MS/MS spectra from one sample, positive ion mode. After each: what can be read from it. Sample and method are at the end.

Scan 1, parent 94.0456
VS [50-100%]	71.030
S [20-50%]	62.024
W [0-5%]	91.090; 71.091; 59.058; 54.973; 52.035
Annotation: Not annotated. tR 232 s.

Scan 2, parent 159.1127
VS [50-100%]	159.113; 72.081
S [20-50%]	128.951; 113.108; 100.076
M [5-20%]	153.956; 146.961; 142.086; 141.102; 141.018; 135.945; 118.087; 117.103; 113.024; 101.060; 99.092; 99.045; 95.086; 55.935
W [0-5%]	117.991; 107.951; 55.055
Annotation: C7H15N2O2+; most likely C7H14N2O2 as [M+H]+. No structure assigned. Class: Carboxylic acids and derivatives. tR 249 s.
Peak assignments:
159.113 = C7H15N2O2+ (precursor)
142.086 = C7H12NO2+
141.102 = C7H13N2O+
118.087 = C5H12NO2+
117.103 = C5H13N2O+
113.108 = C6H13N2+
101.060 = C5H9O2+
100.076 = C5H10NO+
99.092 = C5H11N2+
99.045 = C5H7O2+
72.081 = C4H10N+
55.055 = C4H7+
Ranked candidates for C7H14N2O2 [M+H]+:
CC(=N)NC(C(=O)O)C(C)C (in silico): 0.16
something else: 0.84

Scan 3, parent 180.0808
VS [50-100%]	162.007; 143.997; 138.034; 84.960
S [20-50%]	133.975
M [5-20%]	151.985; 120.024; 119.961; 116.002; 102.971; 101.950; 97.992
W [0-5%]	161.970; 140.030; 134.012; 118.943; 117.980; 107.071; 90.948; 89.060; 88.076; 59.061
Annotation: Unassigned. tR 256 s.

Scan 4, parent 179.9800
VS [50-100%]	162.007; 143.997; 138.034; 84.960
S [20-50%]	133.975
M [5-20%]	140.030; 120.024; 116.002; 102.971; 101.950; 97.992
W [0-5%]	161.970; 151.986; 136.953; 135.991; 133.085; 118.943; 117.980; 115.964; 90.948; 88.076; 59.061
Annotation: Unassigned. tR 258 s.

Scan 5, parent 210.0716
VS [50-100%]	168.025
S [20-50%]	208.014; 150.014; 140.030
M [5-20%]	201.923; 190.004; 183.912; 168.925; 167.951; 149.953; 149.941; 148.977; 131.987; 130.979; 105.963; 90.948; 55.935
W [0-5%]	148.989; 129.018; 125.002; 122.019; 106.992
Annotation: No confident match or formula. tR 262 s.

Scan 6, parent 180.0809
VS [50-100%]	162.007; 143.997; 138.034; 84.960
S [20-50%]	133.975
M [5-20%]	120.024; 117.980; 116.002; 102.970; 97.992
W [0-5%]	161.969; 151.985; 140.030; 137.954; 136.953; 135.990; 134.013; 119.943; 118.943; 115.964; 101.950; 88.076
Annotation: No annotation. tR 267 s.

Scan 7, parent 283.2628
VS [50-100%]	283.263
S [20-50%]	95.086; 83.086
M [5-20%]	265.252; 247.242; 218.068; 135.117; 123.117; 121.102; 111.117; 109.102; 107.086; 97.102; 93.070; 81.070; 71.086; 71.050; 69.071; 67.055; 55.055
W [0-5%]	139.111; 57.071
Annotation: C18H35O2+; most likely C18H34O2 as [M+H]+. No structure assigned. tR 320 s.
Peak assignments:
283.263 = C18H35O2+ (precursor)
247.242 = C18H31+
139.111 = C9H15O+
135.117 = C10H15+
123.117 = C9H15+
121.102 = C9H13+
111.117 = C8H15+
109.102 = C8H13+
107.086 = C8H11+
97.102 = C7H13+
95.086 = C7H11+
93.070 = C7H9+
83.086 = C6H11+
81.070 = C6H9+
71.086 = C5H11+
71.050 = C4H7O+
69.071 = C5H9+
67.055 = C5H7+
57.071 = C4H9+
55.055 = C4H7+

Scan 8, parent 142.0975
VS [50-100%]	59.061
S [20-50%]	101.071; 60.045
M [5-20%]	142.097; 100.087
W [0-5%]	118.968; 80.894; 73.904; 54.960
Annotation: The ion is C6H12N3O+. Class: Carboxylic acids and derivatives. tR 416 s.
Peak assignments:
142.097 = C6H12N3O+ (precursor)
101.071 = C4H9N2O+
100.087 = C4H10N3+
60.045 = C2H6NO+
59.061 = C2H7N2+

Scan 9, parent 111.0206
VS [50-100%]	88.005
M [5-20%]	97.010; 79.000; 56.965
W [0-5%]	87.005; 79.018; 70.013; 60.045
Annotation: No confident match or formula. tR 440 s.

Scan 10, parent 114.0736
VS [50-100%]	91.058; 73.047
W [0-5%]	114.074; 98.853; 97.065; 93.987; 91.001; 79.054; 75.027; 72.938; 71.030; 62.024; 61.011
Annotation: No annotation. tR 479 s.

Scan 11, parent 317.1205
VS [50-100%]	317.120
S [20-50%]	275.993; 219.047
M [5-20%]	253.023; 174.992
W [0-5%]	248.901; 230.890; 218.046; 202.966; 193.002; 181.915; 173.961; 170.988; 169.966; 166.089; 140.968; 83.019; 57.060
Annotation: No annotation. tR 481 s.

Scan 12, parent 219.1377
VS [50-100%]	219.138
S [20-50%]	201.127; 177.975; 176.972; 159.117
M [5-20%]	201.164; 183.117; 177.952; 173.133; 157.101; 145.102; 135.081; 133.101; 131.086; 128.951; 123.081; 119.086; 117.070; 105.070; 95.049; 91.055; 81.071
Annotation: The ion is C14H19O2+. tR 504 s.
Peak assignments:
219.138 = C14H19O2+ (precursor)
201.127 = C14H17O+
183.117 = C14H15+
173.133 = C13H17+
159.117 = C12H15+
157.101 = C12H13+
145.102 = C11H13+
135.081 = C9H11O+
133.101 = C10H13+
131.086 = C10H11+
123.081 = C8H11O+
119.086 = C9H11+
117.070 = C9H9+
105.070 = C8H9+
95.049 = C6H7O+
91.055 = C7H7+
81.071 = C6H9+

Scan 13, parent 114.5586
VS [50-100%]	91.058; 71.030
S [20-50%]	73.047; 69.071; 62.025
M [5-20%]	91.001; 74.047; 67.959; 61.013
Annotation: No confident match or formula. tR 519 s.

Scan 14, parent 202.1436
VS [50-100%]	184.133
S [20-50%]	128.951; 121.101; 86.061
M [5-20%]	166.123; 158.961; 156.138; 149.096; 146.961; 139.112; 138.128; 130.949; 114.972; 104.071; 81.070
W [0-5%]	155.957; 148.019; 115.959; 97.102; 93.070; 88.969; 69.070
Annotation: C10H20NO3+; most likely C10H19NO3 as [M+H]+. No structure assigned. tR 535 s.
Peak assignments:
184.133 = C10H18NO2+
166.123 = C10H16NO+
156.138 = C9H18NO+
149.096 = C10H13O+
139.112 = C9H15O+
138.128 = C9H16N+
121.101 = C9H13+
104.071 = C4H10NO2+
93.070 = C7H9+
86.061 = C4H8NO+
81.070 = C6H9+
Ranked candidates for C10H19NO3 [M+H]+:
10-amino-10-oxodecanoic acid, NC(=O)CCCCCCCCC(=O)O: 0.46
something else: 0.54

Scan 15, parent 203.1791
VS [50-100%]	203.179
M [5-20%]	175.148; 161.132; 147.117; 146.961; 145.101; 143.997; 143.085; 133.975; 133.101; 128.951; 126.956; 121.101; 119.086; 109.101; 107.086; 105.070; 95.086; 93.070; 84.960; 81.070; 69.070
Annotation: The ion is C15H23+. tR 543 s.
Peak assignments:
203.179 = C15H23+ (precursor)
175.148 = C13H19+
161.132 = C12H17+
147.117 = C11H15+
145.101 = C11H13+
133.101 = C10H13+
121.101 = C9H13+
119.086 = C9H11+
109.101 = C8H13+
107.086 = C8H11+
105.070 = C8H9+
95.086 = C7H11+
93.070 = C7H9+
81.070 = C6H9+
69.070 = C5H9+

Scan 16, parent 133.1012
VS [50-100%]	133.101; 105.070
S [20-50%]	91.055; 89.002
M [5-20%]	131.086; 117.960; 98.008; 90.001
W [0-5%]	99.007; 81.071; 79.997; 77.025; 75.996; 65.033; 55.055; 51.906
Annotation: The ion is C10H13+. tR 563 s.
Peak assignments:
133.101 = C10H13+ (precursor)
105.070 = C8H9+
91.055 = C7H7+

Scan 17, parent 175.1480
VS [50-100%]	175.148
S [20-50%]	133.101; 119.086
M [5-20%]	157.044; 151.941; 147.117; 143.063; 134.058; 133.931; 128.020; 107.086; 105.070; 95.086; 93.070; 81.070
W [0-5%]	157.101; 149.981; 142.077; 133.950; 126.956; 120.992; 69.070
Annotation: The ion is C13H19+. tR 565 s.
Peak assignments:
175.148 = C13H19+ (precursor)
147.117 = C11H15+
133.101 = C10H13+
119.086 = C9H11+
107.086 = C8H11+
105.070 = C8H9+
95.086 = C7H11+
93.070 = C7H9+
81.070 = C6H9+
69.070 = C5H9+

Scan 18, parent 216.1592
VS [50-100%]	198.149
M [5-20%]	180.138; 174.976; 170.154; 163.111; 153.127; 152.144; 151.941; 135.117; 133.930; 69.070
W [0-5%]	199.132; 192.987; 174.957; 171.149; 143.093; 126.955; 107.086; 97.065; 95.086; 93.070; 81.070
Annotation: C11H22NO3+; most likely C11H21NO3 as [M+H]+. No structure assigned. tR 583 s.
Peak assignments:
198.149 = C11H20NO2+
180.138 = C11H18NO+
170.154 = C10H20NO+
163.111 = C11H15O+
153.127 = C10H17O+
152.144 = C10H18N+
135.117 = C10H15+
69.070 = C5H9+
Ranked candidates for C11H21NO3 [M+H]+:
11-amino-11-oxoundecanoic acid, NC(=O)CCCCCCCCCC(=O)O (in silico): 0.12
something else: 0.88

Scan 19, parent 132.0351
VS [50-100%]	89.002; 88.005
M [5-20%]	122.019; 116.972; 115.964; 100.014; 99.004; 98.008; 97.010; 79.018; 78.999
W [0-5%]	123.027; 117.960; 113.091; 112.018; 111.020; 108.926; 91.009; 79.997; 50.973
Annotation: No annotation. tR 585 s.

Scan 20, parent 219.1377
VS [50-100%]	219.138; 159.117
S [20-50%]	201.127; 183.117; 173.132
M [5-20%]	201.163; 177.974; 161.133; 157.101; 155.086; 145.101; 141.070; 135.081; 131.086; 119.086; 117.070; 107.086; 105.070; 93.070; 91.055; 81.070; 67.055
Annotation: The ion is C14H19O2+. tR 593 s.
Peak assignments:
219.138 = C14H19O2+ (precursor)
201.127 = C14H17O+
183.117 = C14H15+
173.132 = C13H17+
161.133 = C12H17+
159.117 = C12H15+
157.101 = C12H13+
155.086 = C12H11+
145.101 = C11H13+
141.070 = C11H9+
135.081 = C9H11O+
131.086 = C10H11+
119.086 = C9H11+
117.070 = C9H9+
107.086 = C8H11+
105.070 = C8H9+
93.070 = C7H9+
91.055 = C7H7+
81.070 = C6H9+
67.055 = C5H7+

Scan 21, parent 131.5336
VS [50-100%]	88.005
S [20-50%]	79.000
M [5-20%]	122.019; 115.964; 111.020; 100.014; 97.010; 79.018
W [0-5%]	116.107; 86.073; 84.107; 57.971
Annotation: No confident match or formula. tR 599 s.

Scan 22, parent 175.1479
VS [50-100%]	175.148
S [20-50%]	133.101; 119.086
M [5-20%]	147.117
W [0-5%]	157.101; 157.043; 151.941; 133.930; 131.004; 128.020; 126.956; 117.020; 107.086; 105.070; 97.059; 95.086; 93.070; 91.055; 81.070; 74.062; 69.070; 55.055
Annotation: The ion is C13H19+. tR 606 s.
Peak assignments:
175.148 = C13H19+ (precursor)
147.117 = C11H15+
133.101 = C10H13+
119.086 = C9H11+
107.086 = C8H11+
105.070 = C8H9+
95.086 = C7H11+
93.070 = C7H9+
91.055 = C7H7+
81.070 = C6H9+
69.070 = C5H9+
Ranked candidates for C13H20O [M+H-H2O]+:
2,5,5-trimethyl-1,3,6,7-tetrahydronaphthalen-2-ol, CC1(O)CC=C2C(=CCCC2(C)C)C1: 0.12
CC1=CC2=CC(O)CC(C)(C)C2CC1 (in silico): 0.03
something else: 0.85

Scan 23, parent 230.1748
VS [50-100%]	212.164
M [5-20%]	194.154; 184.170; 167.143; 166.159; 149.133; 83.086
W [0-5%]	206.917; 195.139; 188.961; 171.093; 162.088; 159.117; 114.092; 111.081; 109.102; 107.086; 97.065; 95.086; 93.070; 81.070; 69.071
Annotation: C12H24NO3+; most likely C12H23NO3 as [M+H]+. No structure assigned. Class: Fatty Acyls. tR 625 s.
Peak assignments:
212.164 = C12H22NO2+
194.154 = C12H20NO+
184.170 = C11H22NO+
167.143 = C11H19O+
166.159 = C11H20N+
149.133 = C11H17+
83.086 = C6H11+
Ranked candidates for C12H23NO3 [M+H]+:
12-amino-12-oxododecanoic acid, NC(=O)CCCCCCCCCCC(=O)O (in silico): 0.21
something else: 0.79

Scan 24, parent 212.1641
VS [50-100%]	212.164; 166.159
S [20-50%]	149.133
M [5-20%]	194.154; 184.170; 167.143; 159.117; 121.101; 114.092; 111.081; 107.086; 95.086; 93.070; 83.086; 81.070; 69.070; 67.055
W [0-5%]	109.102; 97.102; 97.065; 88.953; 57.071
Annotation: The ion is C12H22NO2+. Possibly an in-source product of scan 23. tR 625 s.
Peak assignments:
212.164 = C12H22NO2+ (precursor)
194.154 = C12H20NO+
184.170 = C11H22NO+
167.143 = C11H19O+
166.159 = C11H20N+
159.117 = C12H15+
149.133 = C11H17+
121.101 = C9H13+
114.092 = C6H12NO+
111.081 = C7H11O+
109.102 = C8H13+
107.086 = C8H11+
97.102 = C7H13+
97.065 = C6H9O+
95.086 = C7H11+
93.070 = C7H9+
83.086 = C6H11+
81.070 = C6H9+
69.070 = C5H9+
67.055 = C5H7+
57.071 = C4H9+

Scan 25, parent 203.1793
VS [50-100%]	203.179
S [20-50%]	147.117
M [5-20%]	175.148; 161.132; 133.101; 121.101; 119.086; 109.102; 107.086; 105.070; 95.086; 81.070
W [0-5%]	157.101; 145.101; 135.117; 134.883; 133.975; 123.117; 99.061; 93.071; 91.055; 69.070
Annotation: The ion is C15H23+. tR 631 s.
Peak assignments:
203.179 = C15H23+ (precursor)
175.148 = C13H19+
161.132 = C12H17+
147.117 = C11H15+
145.101 = C11H13+
135.117 = C10H15+
133.101 = C10H13+
123.117 = C9H15+
121.101 = C9H13+
119.086 = C9H11+
109.102 = C8H13+
107.086 = C8H11+
105.070 = C8H9+
95.086 = C7H11+
93.071 = C7H9+
91.055 = C7H7+
81.070 = C6H9+
69.070 = C5H9+

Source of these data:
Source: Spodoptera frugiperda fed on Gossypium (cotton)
Mass spectrometer: Q Exactive
Preparation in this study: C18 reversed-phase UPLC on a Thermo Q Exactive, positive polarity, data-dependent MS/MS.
Material: larval faeces
Method: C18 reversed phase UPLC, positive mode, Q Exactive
Project: Massive Cotton pos gutcontent faeces
